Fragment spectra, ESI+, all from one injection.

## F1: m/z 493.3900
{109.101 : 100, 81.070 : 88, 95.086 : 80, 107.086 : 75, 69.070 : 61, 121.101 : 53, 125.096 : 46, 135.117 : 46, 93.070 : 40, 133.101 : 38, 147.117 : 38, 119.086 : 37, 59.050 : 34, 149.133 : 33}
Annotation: C30H53O5+; most likely C30H52O5 as [M+H]+. No structure assigned. Likely class: Prenol lipids. RT 5.9 min.
Peak formulas, by exact mass: 59.050: C3H7O+; 69.070: C5H9+; 81.070: C6H9+; 93.070: C7H9+; 95.086: C7H11+; 107.086: C8H11+; 109.101: C8H13+; 119.086: C9H11+; 125.096: C8H13O+; 133.101: C10H13+; 147.117: C11H15+; 149.133: C11H17+

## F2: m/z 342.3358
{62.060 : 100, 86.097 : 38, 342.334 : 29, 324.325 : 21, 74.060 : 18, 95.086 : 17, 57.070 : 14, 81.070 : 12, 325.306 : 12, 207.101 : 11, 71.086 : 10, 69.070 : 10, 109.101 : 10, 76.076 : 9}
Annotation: Level 3: NAE 19:0 | C21H43NO2 | [M+H]+. The spectrum gives chain length, not branching or attachment site. RT 5.9 min.
Peak formulas, by exact mass: 57.070: C4H9+; 62.060: C2H8NO+; 69.070: C5H9+; 71.086: C5H11+; 74.060: C3H8NO+; 76.076: C3H10NO+; 81.070: C6H9+; 95.086: C7H11+; 109.101: C8H13+; 324.325: C21H42NO+ loss of H2O; 342.334: C21H44NO2+ precursor

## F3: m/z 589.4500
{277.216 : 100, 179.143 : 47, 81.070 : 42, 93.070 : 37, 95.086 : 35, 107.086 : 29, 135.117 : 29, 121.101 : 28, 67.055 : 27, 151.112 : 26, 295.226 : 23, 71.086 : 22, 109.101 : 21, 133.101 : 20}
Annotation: Composition C36H61O6+; not identified further. RT 5.7 min.
Peak formulas, by exact mass: 67.055: C5H7+; 71.086: C5H11+; 81.070: C6H9+; 93.070: C7H9+; 95.086: C7H11+; 107.086: C8H11+; 109.101: C8H13+; 133.101: C10H13+; 151.112: C10H15O+; 179.143: C12H19O+; 277.216: C18H29O2+; 295.226: C18H31O3+

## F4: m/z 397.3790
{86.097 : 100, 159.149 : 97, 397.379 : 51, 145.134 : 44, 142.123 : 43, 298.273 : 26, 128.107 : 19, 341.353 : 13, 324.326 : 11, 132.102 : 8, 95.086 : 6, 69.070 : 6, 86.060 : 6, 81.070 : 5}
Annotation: C24H49N2O2+; most likely C24H48N2O2 as [M+H]+. No structure assigned. RT 5.6 min.
Peak formulas, by exact mass: 69.070: C5H9+; 81.070: C6H9+; 86.060: C4H8NO+; 86.097: C5H12N+; 95.086: C7H11+; 128.107: C7H14NO+; 132.102: C6H14NO2+; 142.123: C8H16NO+; 145.134: C7H17N2O+; 159.149: C8H19N2O+; 298.273: C18H36NO2+ loss of C6H13N; 324.326: C21H42NO+ loss of C3H7NO; 341.353: C21H45N2O+ loss of C3H4O; 397.379: C24H49N2O2+ precursor
Candidates for C24H48N2O2 [M+H]+, with the chance of each: CCCCCCCCCCCCCCCC(=O)NCCCCCNC(=O)CC (in silico), p=0.13; something else, p=0.87

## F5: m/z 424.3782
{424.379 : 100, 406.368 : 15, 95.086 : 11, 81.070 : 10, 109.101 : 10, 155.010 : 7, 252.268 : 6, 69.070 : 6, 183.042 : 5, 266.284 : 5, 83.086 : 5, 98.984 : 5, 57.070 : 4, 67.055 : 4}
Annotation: Composition C26H50NO3+; not identified further. RT 6.1 min.
Peak formulas, by exact mass: 57.070: C4H9+; 67.055: C5H7+; 69.070: C5H9+; 81.070: C6H9+; 83.086: C6H11+; 95.086: C7H11+; 109.101: C8H13+; 252.268: C17H34N+; 266.284: C18H36N+; 406.368: C26H48NO2+ loss of H2O; 424.379: C26H50NO3+ precursor

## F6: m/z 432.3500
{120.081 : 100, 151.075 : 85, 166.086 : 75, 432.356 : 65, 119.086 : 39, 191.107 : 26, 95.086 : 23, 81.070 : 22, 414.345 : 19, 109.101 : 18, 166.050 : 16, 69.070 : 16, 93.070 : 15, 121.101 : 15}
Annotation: [M+H]+ of C27H45NO3; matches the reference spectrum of CCCCCCCCCCCCCCCCCC(=O)NC(Cc1ccccc1)C(=O)O. Chain, branch and double-bond positions are not determined. RT 5.9 min.
Peak formulas, by exact mass: 69.070: C5H9+; 81.070: C6H9+; 93.070: C7H9+; 95.086: C7H11+; 109.101: C8H13+; 119.086: C9H11+; 120.081: C8H10N+; 151.075: C9H11O2+; 166.050: C8H8NO3+; 166.086: C9H12NO2+; 191.107: C12H15O2+

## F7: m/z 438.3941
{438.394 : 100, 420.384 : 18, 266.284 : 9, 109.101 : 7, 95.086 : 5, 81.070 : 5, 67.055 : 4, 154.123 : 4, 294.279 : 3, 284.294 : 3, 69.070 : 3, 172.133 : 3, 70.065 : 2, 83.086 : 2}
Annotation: C27H52NO3+; most likely C27H51NO3 as [M+H]+. No structure assigned. RT 6.2 min.
Peak formulas, by exact mass: 67.055: C5H7+; 69.070: C5H9+; 70.065: C4H8N+; 81.070: C6H9+; 83.086: C6H11+; 95.086: C7H11+; 109.101: C8H13+; 154.123: C9H16NO+; 172.133: C9H18NO2+; 266.284: C18H36N+; 284.294: C18H38NO+; 294.279: C19H36NO+; 420.384: C27H50NO2+ loss of H2O; 438.394: C27H52NO3+ precursor

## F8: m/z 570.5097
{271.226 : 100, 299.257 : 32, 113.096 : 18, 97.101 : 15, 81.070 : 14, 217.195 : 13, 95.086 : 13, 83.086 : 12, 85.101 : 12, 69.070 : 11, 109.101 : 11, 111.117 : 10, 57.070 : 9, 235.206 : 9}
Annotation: C34H68NO5+; most likely C34H64O5 as [M+NH4]+. No structure assigned. Likely class: Glycerolipids. RT 6.5 min.
Peak formulas, by exact mass: 57.070: C4H9+; 69.070: C5H9+; 81.070: C6H9+; 83.086: C6H11+; 85.101: C6H13+; 95.086: C7H11+; 97.101: C7H13+; 109.101: C8H13+; 111.117: C8H15+; 113.096: C7H13O+; 217.195: C16H25+; 235.206: C16H27O+; 271.226: C16H31O3+; 299.257: C18H35O3+

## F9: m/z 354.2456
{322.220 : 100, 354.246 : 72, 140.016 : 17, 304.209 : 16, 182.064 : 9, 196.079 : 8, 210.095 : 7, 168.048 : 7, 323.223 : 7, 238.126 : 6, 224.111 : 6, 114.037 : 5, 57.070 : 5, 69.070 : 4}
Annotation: C20H36NO2S+; most likely C20H35NO2S as [M+H]+. No structure assigned. RT 6.1 min.
Peak formulas, by exact mass: 57.070: C4H9+; 69.070: C5H9+; 114.037: C5H8NS+; 140.016: C6H6NOS+; 168.048: C8H10NOS+; 182.064: C9H12NOS+; 196.079: C10H14NOS+; 210.095: C11H16NOS+; 224.111: C12H18NOS+; 238.126: C13H20NOS+; 304.209: C19H30NS+ loss of CH6O2; 322.220: C19H32NOS+ loss of CH4O; 354.246: C20H36NO2S+ precursor

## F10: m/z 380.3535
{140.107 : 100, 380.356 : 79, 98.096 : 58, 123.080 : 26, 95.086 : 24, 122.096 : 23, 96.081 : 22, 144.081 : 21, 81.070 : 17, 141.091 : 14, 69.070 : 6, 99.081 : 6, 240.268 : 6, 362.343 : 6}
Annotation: Tentative composition C24H46NO2+. RT 6.3 min.
Peak formulas, by exact mass: 69.070: C5H9+; 81.070: C6H9+; 95.086: C7H11+; 96.081: C6H10N+; 98.096: C6H12N+; 99.081: C6H11O+; 122.096: C8H12N+; 123.080: C8H11O+; 140.107: C8H14NO+; 141.091: C8H13O2+; 240.268: C16H34N+; 362.343: C24H44NO+ loss of H2O; 380.356: C24H46NO2+ precursor

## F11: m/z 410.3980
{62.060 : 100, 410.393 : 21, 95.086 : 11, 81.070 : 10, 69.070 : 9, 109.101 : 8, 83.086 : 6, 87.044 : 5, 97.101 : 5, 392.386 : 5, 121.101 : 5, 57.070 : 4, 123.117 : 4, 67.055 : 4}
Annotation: Fragments are those of a N-acylethanolamine. Mass fits NAE 24:1, C26H51NO2, as [M+H]+. RT 6.4 min.
Peak formulas, by exact mass: 57.070: C4H9+; 62.060: C2H8NO+; 69.070: C5H9+; 81.070: C6H9+; 83.086: C6H11+; 87.044: C4H7O2+; 95.086: C7H11+; 97.101: C7H13+; 109.101: C8H13+; 392.386: C26H50NO+ loss of H2O

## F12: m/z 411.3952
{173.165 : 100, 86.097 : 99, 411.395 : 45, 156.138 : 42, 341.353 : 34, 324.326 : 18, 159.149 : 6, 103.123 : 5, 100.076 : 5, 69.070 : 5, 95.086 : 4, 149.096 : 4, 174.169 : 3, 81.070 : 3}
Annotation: C25H51N2O2+; most likely C25H50N2O2 as [M+H]+. No structure assigned. RT 5.7 min.
Peak formulas, by exact mass: 69.070: C5H9+; 86.097: C5H12N+; 95.086: C7H11+; 100.076: C5H10NO+; 103.123: C5H15N2+; 149.096: C10H13O+; 156.138: C9H18NO+; 159.149: C8H19N2O+; 173.165: C9H21N2O+; 324.326: C21H42NO+ loss of C4H9NO; 341.353: C21H45N2O+ loss of C4H6O; 411.395: C25H51N2O2+ precursor
Candidates for C25H50N2O2 [M+H]+, with the chance of each: CCCCCCCCCCCCCCCC(=O)NCCCCCNC(=O)CCC (in silico), p=0.20; something else, p=0.80

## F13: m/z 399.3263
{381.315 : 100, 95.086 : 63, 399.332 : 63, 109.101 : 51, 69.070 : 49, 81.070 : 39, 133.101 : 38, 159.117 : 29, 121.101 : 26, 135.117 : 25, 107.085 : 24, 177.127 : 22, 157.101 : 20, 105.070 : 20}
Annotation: No confident match or formula. RT 5.7 min.

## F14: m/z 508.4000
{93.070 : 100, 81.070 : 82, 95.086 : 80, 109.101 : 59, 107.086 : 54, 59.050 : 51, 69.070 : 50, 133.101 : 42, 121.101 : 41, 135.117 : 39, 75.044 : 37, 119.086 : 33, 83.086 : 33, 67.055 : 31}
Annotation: Composition C30H54NO5+; not identified further. RT 5.9 min.
Peak formulas, by exact mass: 59.050: C3H7O+; 67.055: C5H7+; 69.070: C5H9+; 75.044: C3H7O2+; 81.070: C6H9+; 83.086: C6H11+; 93.070: C7H9+; 95.086: C7H11+; 107.086: C8H11+; 109.101: C8H13+; 119.086: C9H11+; 133.101: C10H13+

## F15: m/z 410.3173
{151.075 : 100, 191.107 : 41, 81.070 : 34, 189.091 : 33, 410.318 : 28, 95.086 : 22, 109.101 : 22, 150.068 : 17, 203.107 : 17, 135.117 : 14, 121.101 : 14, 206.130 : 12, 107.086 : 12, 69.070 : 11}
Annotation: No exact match. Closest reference: delta-Tocotrienol, CC(C)=CCCC(C)=CCCC(C)=CCCC1(C)CCc2cc(O)cc(C)c2O1 ([M]+ 396.3023), shifted by +14.0157 (+CH2). Ion formula C28H42O2+. Most simply one more CH2 (methylated form or homolog), position undetermined. The scaffold is a hypothesis. RT 6.1 min.
Peak formulas, by exact mass: 69.070: C5H9+; 81.070: C6H9+; 95.086: C7H11+; 107.086: C8H11+; 109.101: C8H13+; 151.075: C9H11O2+; 189.091: C12H13O2+; 191.107: C12H15O2+; 203.107: C13H15O2+; 206.130: C13H18O2+•; 410.318: C28H42O2+ precursor

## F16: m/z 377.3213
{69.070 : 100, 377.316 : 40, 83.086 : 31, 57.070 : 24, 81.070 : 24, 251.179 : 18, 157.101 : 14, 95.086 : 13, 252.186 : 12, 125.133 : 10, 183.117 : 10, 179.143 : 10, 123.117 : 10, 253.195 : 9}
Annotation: Composition C28H41+; not identified further. RT 6.0 min.
Peak formulas, by exact mass: 57.070: C4H9+; 69.070: C5H9+; 81.070: C6H9+; 83.086: C6H11+; 95.086: C7H11+; 123.117: C9H15+; 125.133: C9H17+; 157.101: C12H13+; 183.117: C14H15+; 251.179: C19H23+; 252.186: C19H24+•; 253.195: C19H25+; 377.316: C28H41+ precursor

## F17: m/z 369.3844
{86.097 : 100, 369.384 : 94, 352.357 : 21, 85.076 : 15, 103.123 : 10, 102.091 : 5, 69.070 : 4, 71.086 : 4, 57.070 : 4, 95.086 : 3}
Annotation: Composition C23H49N2O+; not identified further. Likely class: Fatty Acyls. RT 6.0 min.
Peak formulas, by exact mass: 69.070: C5H9+; 85.076: C4H9N2+; 86.097: C5H12N+; 102.091: C5H12NO+; 103.123: C5H15N2+; 352.357: C23H46NO+ loss of NH3; 369.384: C23H49N2O+ precursor

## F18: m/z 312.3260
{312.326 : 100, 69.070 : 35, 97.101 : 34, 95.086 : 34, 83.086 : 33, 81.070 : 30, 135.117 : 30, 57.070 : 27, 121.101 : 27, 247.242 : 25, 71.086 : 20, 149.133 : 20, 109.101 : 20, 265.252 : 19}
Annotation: Composition C20H42NO+; not identified further. RT 6.3 min.
Peak formulas, by exact mass: 57.070: C4H9+; 69.070: C5H9+; 71.086: C5H11+; 81.070: C6H9+; 83.086: C6H11+; 95.086: C7H11+; 97.101: C7H13+; 109.101: C8H13+; 149.133: C11H17+; 312.326: C20H42NO+ precursor

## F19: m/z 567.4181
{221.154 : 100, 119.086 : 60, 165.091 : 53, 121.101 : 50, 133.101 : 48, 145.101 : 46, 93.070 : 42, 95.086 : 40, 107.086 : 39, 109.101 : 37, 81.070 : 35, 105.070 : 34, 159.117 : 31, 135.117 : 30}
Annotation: Composition C40H55O2+; not identified further. RT 5.9 min.
Peak formulas, by exact mass: 81.070: C6H9+; 93.070: C7H9+; 95.086: C7H11+; 105.070: C8H9+; 107.086: C8H11+; 109.101: C8H13+; 119.086: C9H11+; 133.101: C10H13+; 145.101: C11H13+; 159.117: C12H15+; 165.091: C10H13O2+; 221.154: C14H21O2+

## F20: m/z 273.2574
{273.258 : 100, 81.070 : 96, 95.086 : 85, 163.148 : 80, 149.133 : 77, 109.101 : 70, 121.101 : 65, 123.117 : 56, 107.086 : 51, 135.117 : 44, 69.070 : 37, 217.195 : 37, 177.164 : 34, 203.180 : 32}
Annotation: Composition C20H33+; not identified further. RT 5.8 min.
Peak formulas, by exact mass: 69.070: C5H9+; 81.070: C6H9+; 95.086: C7H11+; 107.086: C8H11+; 109.101: C8H13+; 123.117: C9H15+; 149.133: C11H17+; 163.148: C12H19+; 177.164: C13H21+ loss of C7H12; 203.180: C15H23+ loss of C5H10; 217.195: C16H25+ loss of C4H8; 273.258: C20H33+ precursor

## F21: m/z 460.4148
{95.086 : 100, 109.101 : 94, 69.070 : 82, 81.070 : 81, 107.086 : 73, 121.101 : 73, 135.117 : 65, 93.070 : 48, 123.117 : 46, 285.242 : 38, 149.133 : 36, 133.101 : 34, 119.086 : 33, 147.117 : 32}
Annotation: C30H54NO2+; most likely C30H50O2 as [M+NH4]+. No structure assigned. Likely class: Prenol lipids. RT 6.2 min.
Peak formulas, by exact mass: 69.070: C5H9+; 81.070: C6H9+; 93.070: C7H9+; 95.086: C7H11+; 107.086: C8H11+; 109.101: C8H13+; 119.086: C9H11+; 123.117: C9H15+; 133.101: C10H13+; 147.117: C11H15+; 149.133: C11H17+
Candidates for C30H50O2 [M+NH4]+, with the chance of each: diepoxysqualene, CC(=CCCC=C(C)CCC=C(C)CCC1OC1(C)C)CCC=C(C)CCC1OC1(C)C, p=0.20; CC(=CCCC=C(C)CCC1OC1(C)C)CCC=C(C)CCC=C(C)CCC1OC1(C)C, p=0.03; something else, p=0.77

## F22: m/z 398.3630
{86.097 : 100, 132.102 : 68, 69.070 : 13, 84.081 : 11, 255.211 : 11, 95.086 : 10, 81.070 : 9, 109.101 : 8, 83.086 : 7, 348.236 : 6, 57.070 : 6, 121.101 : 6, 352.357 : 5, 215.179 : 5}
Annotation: Level 3: C24H47NO3 | [M+H]+ | CCCCCCCCCCCCCCCCCC(=O)NC(CC(C)C)C(=O)O or isomer The spectrum does not place double bonds or branches. RT 6.0 min.
Peak formulas, by exact mass: 81.070: C6H9+; 83.086: C6H11+; 86.097: C5H12N+; 95.086: C7H11+; 109.101: C8H13+; 132.102: C6H14NO2+

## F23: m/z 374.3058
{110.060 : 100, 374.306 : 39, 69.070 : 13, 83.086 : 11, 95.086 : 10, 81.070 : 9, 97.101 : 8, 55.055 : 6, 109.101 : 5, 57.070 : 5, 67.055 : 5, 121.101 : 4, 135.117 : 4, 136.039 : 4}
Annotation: Composition C24H40NO2+; not identified further. RT 5.9 min.
Peak formulas, by exact mass: 55.055: C4H7+; 57.070: C4H9+; 67.055: C5H7+; 69.070: C5H9+; 81.070: C6H9+; 83.086: C6H11+; 95.086: C7H11+; 97.101: C7H13+; 109.101: C8H13+; 110.060: C6H8NO+; 136.039: C7H6NO2+; 374.306: C24H40NO2+ precursor

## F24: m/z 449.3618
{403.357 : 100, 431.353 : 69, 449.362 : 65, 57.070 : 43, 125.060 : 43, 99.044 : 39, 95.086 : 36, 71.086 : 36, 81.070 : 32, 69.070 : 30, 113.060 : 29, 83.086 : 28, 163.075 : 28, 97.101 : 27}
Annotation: Composition C28H49O4+; not identified further. RT 6.0 min.
Peak formulas, by exact mass: 57.070: C4H9+; 69.070: C5H9+; 71.086: C5H11+; 81.070: C6H9+; 83.086: C6H11+; 95.086: C7H11+; 97.101: C7H13+; 99.044: C5H7O2+; 113.060: C6H9O2+; 125.060: C7H9O2+; 163.075: C10H11O2+; 403.357: C27H47O2+ loss of CH2O2; 431.353: C28H47O3+ loss of H2O; 449.362: C28H49O4+ precursor

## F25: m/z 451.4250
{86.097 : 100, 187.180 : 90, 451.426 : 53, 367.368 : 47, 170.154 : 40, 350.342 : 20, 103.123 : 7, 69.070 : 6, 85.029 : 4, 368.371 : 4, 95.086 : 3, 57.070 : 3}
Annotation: C28H55N2O2+; most likely C28H54N2O2 as [M+H]+. No structure assigned. RT 5.8 min.
Peak formulas, by exact mass: 69.070: C5H9+; 86.097: C5H12N+; 103.123: C5H15N2+; 170.154: C10H20NO+; 187.180: C10H23N2O+; 350.342: C23H44NO+; 367.368: C23H47N2O+ loss of C5H8O; 451.426: C28H55N2O2+ precursor

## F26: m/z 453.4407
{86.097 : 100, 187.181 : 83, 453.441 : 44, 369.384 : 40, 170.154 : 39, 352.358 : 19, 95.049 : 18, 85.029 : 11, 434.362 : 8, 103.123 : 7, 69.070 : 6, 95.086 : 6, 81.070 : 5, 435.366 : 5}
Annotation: C28H57N2O2+; most likely C28H56N2O2 as [M+H]+. No structure assigned. Likely class: Fatty Acyls. RT 6.0 min.
Peak formulas, by exact mass: 69.070: C5H9+; 81.070: C6H9+; 85.029: C4H5O2+; 86.097: C5H12N+; 95.049: C6H7O+; 95.086: C7H11+; 103.123: C5H15N2+; 170.154: C10H20NO+; 187.181: C10H23N2O+; 352.358: C23H46NO+; 369.384: C23H49N2O+ loss of C5H8O; 453.441: C28H57N2O2+ precursor

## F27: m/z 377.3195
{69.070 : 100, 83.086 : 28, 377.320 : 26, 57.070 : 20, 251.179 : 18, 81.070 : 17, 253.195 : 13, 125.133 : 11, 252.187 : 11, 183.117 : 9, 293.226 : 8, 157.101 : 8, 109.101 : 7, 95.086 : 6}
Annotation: Composition C28H41+; not identified further. Likely class: Steroids and steroid derivatives. RT 6.5 min.
Peak formulas, by exact mass: 57.070: C4H9+; 69.070: C5H9+; 81.070: C6H9+; 83.086: C6H11+; 95.086: C7H11+; 109.101: C8H13+; 125.133: C9H17+; 157.101: C12H13+; 183.117: C14H15+; 251.179: C19H23+; 252.187: C19H24+•; 253.195: C19H25+; 293.226: C22H29+ loss of C6H12; 377.320: C28H41+ precursor

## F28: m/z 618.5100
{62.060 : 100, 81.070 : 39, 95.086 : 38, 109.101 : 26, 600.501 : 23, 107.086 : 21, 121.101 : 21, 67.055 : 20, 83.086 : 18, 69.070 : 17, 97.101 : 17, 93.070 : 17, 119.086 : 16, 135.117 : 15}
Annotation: Composition C38H68NO5+; not identified further. RT 5.8 min.
Peak formulas, by exact mass: 62.060: C2H8NO+; 67.055: C5H7+; 69.070: C5H9+; 81.070: C6H9+; 83.086: C6H11+; 93.070: C7H9+; 95.086: C7H11+; 97.101: C7H13+; 107.086: C8H11+; 109.101: C8H13+; 119.086: C9H11+; 600.501: C38H66NO4+ loss of H2O

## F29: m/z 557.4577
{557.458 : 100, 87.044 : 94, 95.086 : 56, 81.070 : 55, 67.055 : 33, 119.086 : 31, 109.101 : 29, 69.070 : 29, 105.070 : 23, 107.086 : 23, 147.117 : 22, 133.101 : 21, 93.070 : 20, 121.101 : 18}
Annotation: Composition C36H61O4+; not identified further. Likely class: Fatty Acyls. RT 6.1 min.
Peak formulas, by exact mass: 67.055: C5H7+; 69.070: C5H9+; 81.070: C6H9+; 87.044: C4H7O2+; 93.070: C7H9+; 95.086: C7H11+; 105.070: C8H9+; 107.086: C8H11+; 109.101: C8H13+; 119.086: C9H11+; 133.101: C10H13+; 147.117: C11H15+; 557.458: C36H61O4+ precursor

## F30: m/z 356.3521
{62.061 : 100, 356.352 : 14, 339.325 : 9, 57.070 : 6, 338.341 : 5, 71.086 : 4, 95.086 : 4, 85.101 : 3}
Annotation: N-acylethanolamine; NAE 20:0; C22H45NO2; [M+H]+. The spectrum gives chain length, not branching or attachment site. RT 6.0 min.
Peak formulas, by exact mass: 57.070: C4H9+; 62.061: C2H8NO+; 71.086: C5H11+; 95.086: C7H11+; 338.341: C22H44NO+ loss of H2O; 339.325: C22H43O2+ loss of NH3; 356.352: C22H46NO2+ precursor

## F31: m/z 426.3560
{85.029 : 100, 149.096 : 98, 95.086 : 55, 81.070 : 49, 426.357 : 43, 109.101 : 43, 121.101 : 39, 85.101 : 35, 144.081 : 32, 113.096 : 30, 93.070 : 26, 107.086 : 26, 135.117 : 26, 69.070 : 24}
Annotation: Composition C25H48NO4+; not identified further. RT 5.7 min.
Peak formulas, by exact mass: 69.070: C5H9+; 81.070: C6H9+; 85.029: C4H5O2+; 85.101: C6H13+; 93.070: C7H9+; 95.086: C7H11+; 107.086: C8H11+; 109.101: C8H13+; 113.096: C7H13O+; 144.081: C10H10N+; 149.096: C10H13O+; 426.357: C25H48NO4+ precursor

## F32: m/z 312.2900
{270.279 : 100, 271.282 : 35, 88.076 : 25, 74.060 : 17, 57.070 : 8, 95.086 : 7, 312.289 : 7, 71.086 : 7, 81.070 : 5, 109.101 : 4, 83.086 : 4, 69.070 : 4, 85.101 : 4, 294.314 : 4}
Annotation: Composition C19H38NO2+; not identified further. RT 5.7 min.
Peak formulas, by exact mass: 57.070: C4H9+; 71.086: C5H11+; 74.060: C3H8NO+; 81.070: C6H9+; 88.076: C4H10NO+; 95.086: C7H11+; 109.101: C8H13+; 270.279: C17H36NO+ loss of C2H2O; 312.289: C19H38NO2+ precursor

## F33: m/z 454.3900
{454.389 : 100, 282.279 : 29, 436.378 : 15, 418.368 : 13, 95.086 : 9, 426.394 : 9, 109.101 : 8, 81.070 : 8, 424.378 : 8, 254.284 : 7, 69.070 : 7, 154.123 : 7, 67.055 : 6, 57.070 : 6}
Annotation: Tentative composition C27H52NO4+. RT 5.8 min.
Peak formulas, by exact mass: 57.070: C4H9+; 67.055: C5H7+; 69.070: C5H9+; 81.070: C6H9+; 95.086: C7H11+; 109.101: C8H13+; 154.123: C9H16NO+; 254.284: C17H36N+; 282.279: C18H36NO+; 418.368: C27H48NO2+ loss of 2 H2O; 424.378: C26H50NO3+ loss of CH2O; 426.394: C26H52NO3+ loss of CO; 436.378: C27H50NO3+ loss of H2O; 454.389: C27H52NO4+ precursor

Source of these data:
Organism: Homo sapiens
Instrument: Q Exactive
Clinical group: healthy
Extract: ethanol-water (9:1)
Material: feces
Method: C18 positive ESI, Q Exactive
Data set: Amerindians UrbanizationGradient
